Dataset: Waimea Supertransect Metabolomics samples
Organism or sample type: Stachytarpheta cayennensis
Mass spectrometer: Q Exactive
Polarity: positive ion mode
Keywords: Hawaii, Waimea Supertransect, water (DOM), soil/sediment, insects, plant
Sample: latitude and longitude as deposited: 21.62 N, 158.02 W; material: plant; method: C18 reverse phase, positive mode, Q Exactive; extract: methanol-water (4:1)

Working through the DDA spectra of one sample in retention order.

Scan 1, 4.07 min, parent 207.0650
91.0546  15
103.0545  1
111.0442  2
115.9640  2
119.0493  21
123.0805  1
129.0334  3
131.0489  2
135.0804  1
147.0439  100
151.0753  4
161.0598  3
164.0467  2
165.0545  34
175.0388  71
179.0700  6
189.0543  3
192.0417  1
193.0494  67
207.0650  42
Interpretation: Ion formula C11H11O4+; adduct and structure open. Estimated probability 1.00.
Peaks:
- 91.0546 C7H7+
- 119.0493 C8H7O+
- 147.0439 C9H7O2+
- 151.0753 C9H11O2+
- 165.0545 C9H9O3+
- 175.0388 C10H7O3+
- 179.0700 C10H11O3+
- 193.0494 C10H9O4+
- 207.0650 C11H11O4+ precursor

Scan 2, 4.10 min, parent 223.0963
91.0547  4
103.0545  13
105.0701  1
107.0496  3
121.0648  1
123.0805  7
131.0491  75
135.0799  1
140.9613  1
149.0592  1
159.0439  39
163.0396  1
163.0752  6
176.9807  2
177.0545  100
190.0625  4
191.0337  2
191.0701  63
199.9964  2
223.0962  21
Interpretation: Ion formula C12H15O4+; adduct and structure open. Estimated probability 1.00.
Peaks:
- 91.0547 C7H7+
- 103.0545 C8H7+
- 123.0805 C8H11O+
- 131.0491 C9H7O+
- 159.0439 C10H7O2+
- 163.0752 C10H11O2+
- 177.0545 C10H9O3+
- 191.0701 C11H11O3+
- 223.0962 C12H15O4+ precursor

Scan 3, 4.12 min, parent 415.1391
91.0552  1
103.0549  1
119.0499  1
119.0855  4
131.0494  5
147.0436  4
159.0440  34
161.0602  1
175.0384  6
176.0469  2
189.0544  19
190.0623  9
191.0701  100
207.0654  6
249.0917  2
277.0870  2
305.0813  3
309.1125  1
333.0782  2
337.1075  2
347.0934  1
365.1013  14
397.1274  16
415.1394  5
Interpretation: Ion formula C22H23O8+; adduct and structure open. Estimated probability 1.00.
Peaks:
- 131.0494 C9H7O+
- 159.0440 C10H7O2+
- 175.0384 C10H7O3+
- 189.0544 C11H9O3+
- 191.0701 C11H11O3+
- 207.0654 C11H11O4+
- 365.1013 C21H17O6+
- 397.1274 C22H21O7+
- 415.1394 C22H23O8+ precursor

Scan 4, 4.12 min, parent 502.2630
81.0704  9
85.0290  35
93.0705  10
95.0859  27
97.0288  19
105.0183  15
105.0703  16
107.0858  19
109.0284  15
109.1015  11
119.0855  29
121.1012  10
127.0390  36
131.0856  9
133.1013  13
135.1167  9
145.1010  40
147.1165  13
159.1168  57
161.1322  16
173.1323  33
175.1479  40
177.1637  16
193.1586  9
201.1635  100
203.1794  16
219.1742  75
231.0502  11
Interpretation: Ion C24H40NO10+, likely [M+NH4]+ of C24H36O10; structure open. Class: Prenol lipids. Estimated probability 0.99.
Peaks:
- 81.0704 C6H9+
- 85.0290 C4H5O2+
- 93.0705 C7H9+
- 95.0859 C7H11+
- 97.0288 C5H5O2+
- 105.0183 C3H5O4+
- 105.0703 C8H9+
- 107.0858 C8H11+
- 109.0284 C6H5O2+
- 109.1015 C8H13+
- 119.0855 C9H11+
- 121.1012 C9H13+
- 127.0390 C6H7O3+
- 131.0856 C10H11+
- 133.1013 C10H13+
- 135.1167 C10H15+
- 145.1010 C11H13+
- 147.1165 C11H15+
- 159.1168 C12H15+
- 161.1322 C12H17+
- 173.1323 C13H17+
- 175.1479 C13H19+
- 177.1637 C13H21+
- 193.1586 C13H21O+
- 201.1635 C15H21+
- 203.1794 C15H23+
- 219.1742 C15H23O+
- 231.0502 C9H11O7+

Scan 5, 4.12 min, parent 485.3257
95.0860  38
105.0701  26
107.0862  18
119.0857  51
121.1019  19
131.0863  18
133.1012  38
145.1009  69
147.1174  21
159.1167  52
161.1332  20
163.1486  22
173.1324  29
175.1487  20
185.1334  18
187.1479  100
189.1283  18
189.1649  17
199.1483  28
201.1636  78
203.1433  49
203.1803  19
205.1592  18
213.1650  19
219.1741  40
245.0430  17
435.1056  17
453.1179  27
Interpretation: Ion formula C30H45O5+; adduct and structure open. Estimated probability 1.00.
Peaks:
- 95.0860 C7H11+
- 105.0701 C8H9+
- 107.0862 C8H11+
- 119.0857 C9H11+
- 121.1019 C9H13+
- 131.0863 C10H11+
- 133.1012 C10H13+
- 145.1009 C11H13+
- 147.1174 C11H15+
- 159.1167 C12H15+
- 161.1332 C12H17+
- 163.1486 C12H19+
- 173.1324 C13H17+
- 175.1487 C13H19+
- 185.1334 C14H17+
- 187.1479 C14H19+
- 189.1283 C13H17O+
- 189.1649 C14H21+
- 199.1483 C15H19+
- 201.1636 C15H21+
- 203.1433 C14H19O+
- 203.1803 C15H23+
- 205.1592 C14H21O+
- 213.1650 C16H21+
- 219.1741 C15H23O+
